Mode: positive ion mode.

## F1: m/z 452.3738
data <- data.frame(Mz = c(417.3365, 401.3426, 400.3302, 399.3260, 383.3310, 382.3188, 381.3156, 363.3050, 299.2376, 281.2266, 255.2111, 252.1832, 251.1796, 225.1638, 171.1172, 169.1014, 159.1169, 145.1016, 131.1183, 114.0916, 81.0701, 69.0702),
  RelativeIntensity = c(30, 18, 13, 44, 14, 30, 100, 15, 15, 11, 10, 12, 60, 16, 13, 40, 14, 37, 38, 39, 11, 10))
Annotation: The ion is C27H50NO4+. Likely class: Steroids and steroid derivatives. RT = 288 s.
Assigned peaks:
  69.0702 C5H9+
  81.0701 C6H9+
  145.1016 C11H13+
  159.1169 C12H15+
  169.1014 C13H13+
  171.1172 C13H15+
  225.1638 C17H21+
  363.3050 C27H39+ (H11NO4 lost)
  381.3156 C27H41O+ (H9NO3 lost)
  399.3260 C27H43O2+ (2 H2O + NH3 lost)
  417.3365 C27H45O3+ (H2O + NH3 lost)

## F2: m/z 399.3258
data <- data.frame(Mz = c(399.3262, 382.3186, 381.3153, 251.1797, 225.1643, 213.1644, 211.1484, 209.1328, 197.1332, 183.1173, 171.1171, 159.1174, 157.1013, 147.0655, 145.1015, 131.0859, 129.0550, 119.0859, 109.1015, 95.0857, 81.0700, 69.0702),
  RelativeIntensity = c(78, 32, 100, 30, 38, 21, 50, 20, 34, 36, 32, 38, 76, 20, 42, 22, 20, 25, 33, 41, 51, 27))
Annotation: The ion is C27H43O2+. Likely class: Steroids and steroid derivatives. RT = 275 s.
Assigned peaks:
  69.0702 C5H9+
  81.0700 C6H9+
  95.0857 C7H11+
  109.1015 C8H13+
  119.0859 C9H11+
  131.0859 C10H11+
  145.1015 C11H13+
  157.1013 C12H13+
  159.1174 C12H15+
  171.1171 C13H15+
  183.1173 C14H15+
  197.1332 C15H17+
  209.1328 C16H17+
  211.1484 C16H19+
  213.1644 C16H21+
  225.1643 C17H21+
  381.3153 C27H41O+ (H2O lost)
  399.3262 C27H43O2+ precursor

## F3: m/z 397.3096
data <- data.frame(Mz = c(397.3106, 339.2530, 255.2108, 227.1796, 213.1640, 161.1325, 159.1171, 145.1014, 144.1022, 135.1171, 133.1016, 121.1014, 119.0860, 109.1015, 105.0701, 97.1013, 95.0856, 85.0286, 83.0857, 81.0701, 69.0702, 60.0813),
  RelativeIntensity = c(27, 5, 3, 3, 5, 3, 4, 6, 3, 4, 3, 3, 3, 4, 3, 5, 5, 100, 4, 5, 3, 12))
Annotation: The ion is C27H41O2+. RT = 301 s.
Assigned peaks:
  81.0701 C6H9+
  85.0286 C4H5O2+
  95.0856 C7H11+
  97.1013 C7H13+
  145.1014 C11H13+
  159.1171 C12H15+
  213.1640 C16H21+
  397.3106 C27H41O2+ precursor

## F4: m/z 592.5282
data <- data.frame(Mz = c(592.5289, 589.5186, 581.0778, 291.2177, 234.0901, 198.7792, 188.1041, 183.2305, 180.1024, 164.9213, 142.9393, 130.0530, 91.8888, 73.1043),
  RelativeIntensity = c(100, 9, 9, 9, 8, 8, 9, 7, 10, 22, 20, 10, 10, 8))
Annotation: Unknown. RT = 366 s

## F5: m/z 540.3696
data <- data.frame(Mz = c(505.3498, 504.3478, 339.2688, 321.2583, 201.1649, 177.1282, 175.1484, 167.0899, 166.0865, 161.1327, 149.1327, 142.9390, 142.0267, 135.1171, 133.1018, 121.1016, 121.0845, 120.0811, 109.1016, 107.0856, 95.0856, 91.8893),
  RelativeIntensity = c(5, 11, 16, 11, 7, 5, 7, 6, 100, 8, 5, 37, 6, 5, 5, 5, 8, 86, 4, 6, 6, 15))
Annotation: Likely formula C33H49NO5 ([M+H]+, ion C33H50NO5+). Likely class: Steroids and steroid derivatives. RT = 278 s.
Assigned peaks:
  95.0856 C7H11+
  107.0856 C8H11+
  109.1016 C8H13+
  120.0811 C8H10N+
  121.1016 C9H13+
  133.1018 C10H13+
  135.1171 C10H15+
  149.1327 C11H17+
  161.1327 C12H17+
  166.0865 C9H12NO2+
  175.1484 C13H19+
  177.1282 C12H17O+
  201.1649 C15H21+
  321.2583 C24H33+
  339.2688 C24H35O+
  504.3478 C33H46NO3+ (2 H2O lost)

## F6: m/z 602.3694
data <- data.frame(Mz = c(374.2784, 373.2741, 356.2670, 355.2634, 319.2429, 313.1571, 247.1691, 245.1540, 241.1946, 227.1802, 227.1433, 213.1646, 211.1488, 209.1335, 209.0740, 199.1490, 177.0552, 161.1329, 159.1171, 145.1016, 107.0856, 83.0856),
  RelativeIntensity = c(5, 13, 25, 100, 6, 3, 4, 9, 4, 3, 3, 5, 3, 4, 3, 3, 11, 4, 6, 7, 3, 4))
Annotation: Likely formula C34H48O8 ([M+NH4]+, ion C34H52NO8+). RT = 325 s.
Assigned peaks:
  145.1016 C11H13+
  159.1171 C12H15+
  177.0552 C10H9O3+
  209.1335 C16H17+
  213.1646 C16H21+
  245.1540 C16H21O2+
  247.1691 C16H23O2+
  319.2429 C24H31+
  355.2634 C24H35O2+
  373.2741 C24H37O3+

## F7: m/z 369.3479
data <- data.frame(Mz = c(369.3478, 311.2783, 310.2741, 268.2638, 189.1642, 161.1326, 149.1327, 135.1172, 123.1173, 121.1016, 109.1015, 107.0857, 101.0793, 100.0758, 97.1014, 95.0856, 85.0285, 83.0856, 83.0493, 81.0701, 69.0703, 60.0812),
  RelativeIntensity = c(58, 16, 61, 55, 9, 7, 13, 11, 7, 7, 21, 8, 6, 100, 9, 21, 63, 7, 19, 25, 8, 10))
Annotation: The ion is C22H45N2O2+. RT = 281 s.
Assigned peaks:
  60.0812 C3H10N+
  69.0703 C5H9+
  81.0701 C6H9+
  83.0493 C5H7O+
  83.0856 C6H11+
  85.0285 C4H5O2+
  95.0856 C7H11+
  97.1014 C7H13+
  100.0758 C5H10NO+
  107.0857 C8H11+
  109.1015 C8H13+
  121.1016 C9H13+
  123.1173 C9H15+
  135.1172 C10H15+
  149.1327 C11H17+
  161.1326 C12H17+
  189.1642 C14H21+
  268.2638 C17H34NO+
  310.2741 C19H36NO2+ (C3H9N lost)
  369.3478 C22H45N2O2+ precursor

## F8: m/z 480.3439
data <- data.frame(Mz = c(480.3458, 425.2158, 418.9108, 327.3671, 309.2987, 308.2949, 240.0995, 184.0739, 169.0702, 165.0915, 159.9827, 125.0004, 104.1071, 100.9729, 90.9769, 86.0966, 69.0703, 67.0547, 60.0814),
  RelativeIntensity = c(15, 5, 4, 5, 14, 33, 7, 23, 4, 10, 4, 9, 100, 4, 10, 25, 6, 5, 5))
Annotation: Likely formula C24H50NO6P ([M+H]+, ion C24H51NO6P+). Likely class: Glycerophospholipids. RT = 328 s.
Assigned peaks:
  60.0814 C3H10N+
  67.0547 C5H7+
  69.0703 C5H9+
  86.0966 C5H12N+
  104.1071 C5H14NO+
  125.0004 C2H6O4P+
  165.0915 C10H13O2+
  184.0739 C5H15NO4P+
  240.0995 C8H19NO5P+
  308.2949 C20H38NO+
  480.3458 C24H51NO6P+ precursor

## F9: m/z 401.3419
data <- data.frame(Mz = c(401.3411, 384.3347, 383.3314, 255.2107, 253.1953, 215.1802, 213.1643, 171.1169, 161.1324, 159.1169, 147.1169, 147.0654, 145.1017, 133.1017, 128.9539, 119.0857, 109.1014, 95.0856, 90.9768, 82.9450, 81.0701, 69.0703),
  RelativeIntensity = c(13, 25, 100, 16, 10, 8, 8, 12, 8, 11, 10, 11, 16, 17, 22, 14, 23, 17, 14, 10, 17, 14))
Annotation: The ion is C27H45O2+. Likely class: Steroids and steroid derivatives. RT = 305 s.
Assigned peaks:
  69.0703 C5H9+
  81.0701 C6H9+
  95.0856 C7H11+
  109.1014 C8H13+
  119.0857 C9H11+
  133.1017 C10H13+
  145.1017 C11H13+
  147.1169 C11H15+
  159.1169 C12H15+
  161.1324 C12H17+
  171.1169 C13H15+
  213.1643 C16H21+
  215.1802 C16H23+
  255.2107 C19H27+
  383.3314 C27H43O+ (H2O lost)
  401.3411 C27H45O2+ precursor

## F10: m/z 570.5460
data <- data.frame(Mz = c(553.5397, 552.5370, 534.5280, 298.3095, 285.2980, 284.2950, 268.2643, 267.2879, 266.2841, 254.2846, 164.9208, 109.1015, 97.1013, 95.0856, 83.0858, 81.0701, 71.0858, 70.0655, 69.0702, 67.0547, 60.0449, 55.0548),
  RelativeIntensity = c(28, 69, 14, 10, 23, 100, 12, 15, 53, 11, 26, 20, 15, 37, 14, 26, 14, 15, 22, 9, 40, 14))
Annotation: Likely formula C35H71NO4 ([M+H]+, ion C35H72NO4+). Likely class: Sphingolipids. RT = 345 s.
Assigned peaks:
  55.0548 C4H7+
  60.0449 C2H6NO+
  67.0547 C5H7+
  69.0702 C5H9+
  70.0655 C4H8N+
  71.0858 C5H11+
  81.0701 C6H9+
  83.0858 C6H11+
  95.0856 C7H11+
  97.1013 C7H13+
  109.1015 C8H13+
  254.2846 C17H36N+
  266.2841 C18H36N+
  268.2643 C17H34NO+
  284.2950 C18H38NO+
  552.5370 C35H70NO3+ (H2O lost)

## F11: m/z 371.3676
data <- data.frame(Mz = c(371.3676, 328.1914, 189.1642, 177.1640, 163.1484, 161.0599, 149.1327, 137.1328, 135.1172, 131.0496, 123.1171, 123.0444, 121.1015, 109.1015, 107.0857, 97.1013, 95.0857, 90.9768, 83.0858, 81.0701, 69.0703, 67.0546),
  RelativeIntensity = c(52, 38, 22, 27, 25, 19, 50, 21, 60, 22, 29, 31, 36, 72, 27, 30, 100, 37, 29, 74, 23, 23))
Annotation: The ion is C27H47+. Likely class: Steroids and steroid derivatives. RT = 314 s.
Assigned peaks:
  67.0546 C5H7+
  69.0703 C5H9+
  81.0701 C6H9+
  83.0858 C6H11+
  95.0857 C7H11+
  97.1013 C7H13+
  107.0857 C8H11+
  109.1015 C8H13+
  121.1015 C9H13+
  123.1171 C9H15+
  135.1172 C10H15+
  137.1328 C10H17+
  149.1327 C11H17+
  163.1484 C12H19+
  177.1640 C13H21+
  189.1642 C14H21+
  371.3676 C27H47+ precursor

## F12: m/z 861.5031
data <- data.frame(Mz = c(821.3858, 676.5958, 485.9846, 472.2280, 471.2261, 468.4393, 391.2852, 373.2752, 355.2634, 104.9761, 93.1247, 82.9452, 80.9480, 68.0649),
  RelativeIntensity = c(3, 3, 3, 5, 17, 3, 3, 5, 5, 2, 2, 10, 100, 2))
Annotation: Unknown. RT = 278 s

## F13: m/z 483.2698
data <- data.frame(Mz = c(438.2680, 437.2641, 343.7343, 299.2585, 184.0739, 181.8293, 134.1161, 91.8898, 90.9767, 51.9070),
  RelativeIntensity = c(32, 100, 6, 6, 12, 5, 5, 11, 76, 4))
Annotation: Not annotated. RT = 292 s

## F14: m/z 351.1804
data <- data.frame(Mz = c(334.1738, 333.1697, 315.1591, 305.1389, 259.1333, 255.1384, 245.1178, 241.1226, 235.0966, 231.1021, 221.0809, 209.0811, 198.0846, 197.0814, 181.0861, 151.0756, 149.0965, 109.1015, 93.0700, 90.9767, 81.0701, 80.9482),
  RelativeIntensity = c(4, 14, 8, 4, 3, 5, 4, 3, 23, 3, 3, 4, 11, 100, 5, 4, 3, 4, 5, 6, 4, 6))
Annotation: Likely formula C19H26O6 ([M+H]+, ion C19H27O6+). RT = 284 s.
Assigned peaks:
  81.0701 C6H9+
  93.0700 C7H9+
  151.0756 C9H11O2+
  181.0861 C10H13O3+
  197.0814 C10H13O4+
  209.0811 C11H13O4+
  235.0966 C13H15O4+
  255.1384 C17H19O2+ (C2H8O4 lost)
  315.1591 C19H23O4+ (2 H2O lost)
  333.1697 C19H25O5+ (H2O lost)

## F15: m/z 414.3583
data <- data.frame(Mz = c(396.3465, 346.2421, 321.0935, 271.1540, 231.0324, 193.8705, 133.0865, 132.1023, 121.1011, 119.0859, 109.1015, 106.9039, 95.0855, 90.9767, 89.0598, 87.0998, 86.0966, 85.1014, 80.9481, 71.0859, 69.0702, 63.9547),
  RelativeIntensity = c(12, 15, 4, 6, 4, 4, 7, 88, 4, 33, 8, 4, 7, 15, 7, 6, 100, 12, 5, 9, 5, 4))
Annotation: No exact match. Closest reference: 3-hydroxyhexadecanoyl leucine, CCCCCCCCCCCCCC(O)CC(=O)NC(CC(C)C)C(=O)O ([M+H]+ 386.3265), shifted by +28.0313 (+C2H4). (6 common, 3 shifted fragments) Ion C24H48NO4+, neutral C24H47NO4. Treat the relationship as a lead only. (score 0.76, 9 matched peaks). RT = 360 s.
Assigned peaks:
  69.0702 C5H9+
  71.0859 C5H11+
  85.1014 C6H13+
  86.0966 C5H12N+
  95.0855 C7H11+
  109.1015 C8H13+
  121.1011 C9H13+
  132.1023 C6H14NO2+

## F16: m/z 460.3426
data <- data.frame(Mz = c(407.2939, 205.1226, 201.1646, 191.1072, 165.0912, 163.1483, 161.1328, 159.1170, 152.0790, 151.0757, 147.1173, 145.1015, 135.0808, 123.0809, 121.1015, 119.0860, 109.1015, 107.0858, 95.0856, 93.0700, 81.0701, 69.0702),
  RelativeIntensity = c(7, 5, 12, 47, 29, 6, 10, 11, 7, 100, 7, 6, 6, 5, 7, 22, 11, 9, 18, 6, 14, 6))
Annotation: The ion is C28H46NO4+. Likely class: Prenol lipids. RT = 328 s.
Assigned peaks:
  69.0702 C5H9+
  81.0701 C6H9+
  93.0700 C7H9+
  95.0856 C7H11+
  107.0858 C8H11+
  109.1015 C8H13+
  119.0860 C9H11+
  121.1015 C9H13+
  123.0809 C8H11O+
  135.0808 C9H11O+
  145.1015 C11H13+
  147.1173 C11H15+
  151.0757 C9H11O2+
  159.1170 C12H15+
  161.1328 C12H17+
  163.1483 C12H19+
  165.0912 C10H13O2+
  191.1072 C12H15O2+
  201.1646 C15H21+
  205.1226 C13H17O2+

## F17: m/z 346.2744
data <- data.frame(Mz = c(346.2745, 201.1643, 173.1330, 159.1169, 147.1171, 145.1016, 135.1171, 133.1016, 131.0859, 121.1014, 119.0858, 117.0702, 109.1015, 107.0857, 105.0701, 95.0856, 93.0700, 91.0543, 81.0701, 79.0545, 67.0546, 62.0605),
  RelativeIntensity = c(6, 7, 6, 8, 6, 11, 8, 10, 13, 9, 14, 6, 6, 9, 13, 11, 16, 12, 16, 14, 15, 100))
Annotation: Level 3: NAE 20:5 | C22H35NO2 | [M+H]+. Double-bond position and branching are not determined. RT = 337 s.
Assigned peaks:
  62.0605 C2H8NO+
  67.0546 C5H7+
  79.0545 C6H7+
  81.0701 C6H9+
  91.0543 C7H7+
  93.0700 C7H9+
  95.0856 C7H11+
  105.0701 C8H9+
  107.0857 C8H11+
  109.1015 C8H13+
  117.0702 C9H9+
  119.0858 C9H11+
  121.1014 C9H13+
  131.0859 C10H11+
  133.1016 C10H13+
  135.1171 C10H15+
  145.1016 C11H13+
  147.1171 C11H15+
  159.1169 C12H15+
  173.1330 C13H17+
  201.1643 C15H21+
  346.2745 C22H36NO2+ precursor

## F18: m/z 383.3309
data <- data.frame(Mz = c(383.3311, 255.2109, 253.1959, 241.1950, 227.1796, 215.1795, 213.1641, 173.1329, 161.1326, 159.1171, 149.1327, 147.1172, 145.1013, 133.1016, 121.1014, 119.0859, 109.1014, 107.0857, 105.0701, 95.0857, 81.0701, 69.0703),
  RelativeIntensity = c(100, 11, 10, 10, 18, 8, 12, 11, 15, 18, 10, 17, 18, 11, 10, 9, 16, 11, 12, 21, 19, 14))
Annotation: The ion is C27H43O+. Likely class: Steroids and steroid derivatives. RT = 310 s.
Assigned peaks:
  69.0703 C5H9+
  81.0701 C6H9+
  95.0857 C7H11+
  105.0701 C8H9+
  107.0857 C8H11+
  109.1014 C8H13+
  119.0859 C9H11+
  121.1014 C9H13+
  133.1016 C10H13+
  145.1013 C11H13+
  147.1172 C11H15+
  149.1327 C11H17+
  159.1171 C12H15+
  161.1326 C12H17+
  173.1329 C13H17+
  213.1641 C16H21+
  215.1795 C16H23+
  227.1796 C17H23+
  241.1950 C18H25+
  253.1959 C19H25+
  255.2109 C19H27+
  383.3311 C27H43O+ precursor

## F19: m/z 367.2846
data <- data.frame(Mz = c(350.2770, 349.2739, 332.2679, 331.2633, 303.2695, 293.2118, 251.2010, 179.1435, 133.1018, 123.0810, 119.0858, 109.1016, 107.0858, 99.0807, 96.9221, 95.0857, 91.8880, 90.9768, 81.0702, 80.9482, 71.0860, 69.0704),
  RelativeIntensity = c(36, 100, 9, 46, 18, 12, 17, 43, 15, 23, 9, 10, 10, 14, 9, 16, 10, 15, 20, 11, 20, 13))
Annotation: The ion is C22H39O4+. RT = 322 s.
Assigned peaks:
  69.0704 C5H9+
  71.0860 C5H11+
  81.0702 C6H9+
  95.0857 C7H11+
  99.0807 C6H11O+
  107.0858 C8H11+
  109.1016 C8H13+
  119.0858 C9H11+
  123.0810 C8H11O+
  133.1018 C10H13+
  179.1435 C12H19O+
  251.2010 C16H27O2+
  293.2118 C18H29O3+ (C4H10O lost)
  303.2695 C21H35O+ (CH2O2 + H2O lost)
  331.2633 C22H35O2+ (2 H2O lost)
  349.2739 C22H37O3+ (H2O lost)

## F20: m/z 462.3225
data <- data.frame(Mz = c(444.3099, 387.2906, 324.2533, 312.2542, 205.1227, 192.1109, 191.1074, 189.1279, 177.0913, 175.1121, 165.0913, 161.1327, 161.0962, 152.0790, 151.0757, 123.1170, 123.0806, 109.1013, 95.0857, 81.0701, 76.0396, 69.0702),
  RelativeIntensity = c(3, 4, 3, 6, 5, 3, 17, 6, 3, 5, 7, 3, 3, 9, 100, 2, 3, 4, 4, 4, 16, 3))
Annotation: The ion is C27H44NO5+. RT = 338 s.
Assigned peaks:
  76.0396 C2H6NO2+
  95.0857 C7H11+
  151.0757 C9H11O2+
  165.0913 C10H13O2+
  175.1121 C12H15O+
  189.1279 C13H17O+
  191.1074 C12H15O2+
  205.1227 C13H17O2+
  312.2542 C18H34NO3+

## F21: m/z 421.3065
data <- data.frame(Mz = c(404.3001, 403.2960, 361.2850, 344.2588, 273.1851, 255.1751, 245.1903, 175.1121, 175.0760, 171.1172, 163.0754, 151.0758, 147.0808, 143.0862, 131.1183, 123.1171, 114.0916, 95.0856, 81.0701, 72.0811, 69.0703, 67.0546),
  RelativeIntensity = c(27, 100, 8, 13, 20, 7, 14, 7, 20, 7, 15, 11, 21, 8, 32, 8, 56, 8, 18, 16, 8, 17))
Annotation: Likely formula C24H40N2O4 ([M+H]+, ion C24H41N2O4+). RT = 272 s.
Assigned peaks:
  67.0546 C5H7+
  69.0703 C5H9+
  72.0811 C4H10N+
  81.0701 C6H9+
  95.0856 C7H11+
  114.0916 C6H12NO+
  123.1171 C9H15+
  131.1183 C6H15N2O+
  143.0862 C11H11+
  147.0808 C10H11O+
  151.0758 C9H11O2+
  163.0754 C10H11O2+
  171.1172 C13H15+
  175.0760 C11H11O2+
  175.1121 C12H15O+
  245.1903 C17H25O+
  273.1851 C18H25O2+
  344.2588 C22H34NO2+ (C2H7NO2 lost)
  361.2850 C22H37N2O2+ (C2H4O2 lost)
  403.2960 C24H39N2O3+ (H2O lost)

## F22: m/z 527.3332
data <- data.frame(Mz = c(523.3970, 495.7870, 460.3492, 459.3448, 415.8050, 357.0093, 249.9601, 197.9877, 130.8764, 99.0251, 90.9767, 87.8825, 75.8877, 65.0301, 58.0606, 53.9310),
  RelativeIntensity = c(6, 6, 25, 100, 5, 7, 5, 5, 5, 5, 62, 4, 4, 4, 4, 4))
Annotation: Not annotated. RT = 308 s

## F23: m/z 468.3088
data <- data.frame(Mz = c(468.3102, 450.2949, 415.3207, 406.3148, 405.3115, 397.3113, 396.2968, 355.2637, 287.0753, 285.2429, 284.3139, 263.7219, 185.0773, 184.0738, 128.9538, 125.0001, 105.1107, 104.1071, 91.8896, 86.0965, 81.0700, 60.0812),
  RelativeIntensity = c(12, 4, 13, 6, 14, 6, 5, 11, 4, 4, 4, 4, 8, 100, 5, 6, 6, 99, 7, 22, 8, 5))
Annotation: Fragments are those of a lysophosphatidylcholine. Mass fits LPC 14:0, C22H46NO7P, as [M+H]+. Branching and the place of the chain on the backbone are not determined. RT = 288 s.
Assigned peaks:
  60.0812 C3H10N+
  81.0700 C6H9+
  86.0965 C5H12N+
  104.1071 C5H14NO+
  125.0001 C2H6O4P+
  184.0738 C5H15NO4P+
  285.2429 C17H33O3+
  468.3102 C22H47NO7P+ precursor

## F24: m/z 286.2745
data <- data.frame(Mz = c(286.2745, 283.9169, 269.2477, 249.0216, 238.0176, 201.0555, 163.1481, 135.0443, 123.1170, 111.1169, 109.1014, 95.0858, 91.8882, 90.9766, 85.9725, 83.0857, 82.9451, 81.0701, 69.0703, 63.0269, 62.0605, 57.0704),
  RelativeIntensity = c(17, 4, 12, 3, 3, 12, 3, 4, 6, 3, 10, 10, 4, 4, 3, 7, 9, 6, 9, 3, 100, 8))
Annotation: N-acylethanolamine; NAE 15:0; C17H35NO2; [M+H]+. The spectrum gives chain length, not branching or attachment site. RT = 345 s.
Assigned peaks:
  57.0704 C4H9+
  62.0605 C2H8NO+
  69.0703 C5H9+
  81.0701 C6H9+
  83.0857 C6H11+
  95.0858 C7H11+
  109.1014 C8H13+
  123.1170 C9H15+
  269.2477 C17H33O2+ (NH3 lost)
  286.2745 C17H36NO2+ precursor

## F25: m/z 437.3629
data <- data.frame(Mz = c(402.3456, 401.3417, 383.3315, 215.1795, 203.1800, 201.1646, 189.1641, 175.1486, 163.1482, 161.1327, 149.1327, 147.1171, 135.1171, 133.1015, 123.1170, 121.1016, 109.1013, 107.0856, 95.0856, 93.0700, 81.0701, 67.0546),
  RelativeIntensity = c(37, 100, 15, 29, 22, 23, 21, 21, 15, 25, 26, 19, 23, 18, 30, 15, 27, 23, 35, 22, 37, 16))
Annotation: Likely formula C27H48O4 ([M+H]+, ion C27H49O4+). Likely class: Steroids and steroid derivatives. RT = 294 s.
Assigned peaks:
  67.0546 C5H7+
  81.0701 C6H9+
  93.0700 C7H9+
  95.0856 C7H11+
  107.0856 C8H11+
  109.1013 C8H13+
  121.1016 C9H13+
  123.1170 C9H15+
  133.1015 C10H13+
  135.1171 C10H15+
  147.1171 C11H15+
  149.1327 C11H17+
  161.1327 C12H17+
  163.1482 C12H19+
  175.1486 C13H19+
  189.1641 C14H21+
  201.1646 C15H21+
  203.1800 C15H23+
  215.1795 C16H23+
  383.3315 C27H43O+ (3 H2O lost)
  401.3417 C27H45O2+ (2 H2O lost)

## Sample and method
Organism or sample type: Homo sapiens
Instrument: Q Exactive
Preparation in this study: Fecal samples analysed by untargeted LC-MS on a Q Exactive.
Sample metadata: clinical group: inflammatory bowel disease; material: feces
Dataset: IBD Stool Samples Metabolomics
MassIVE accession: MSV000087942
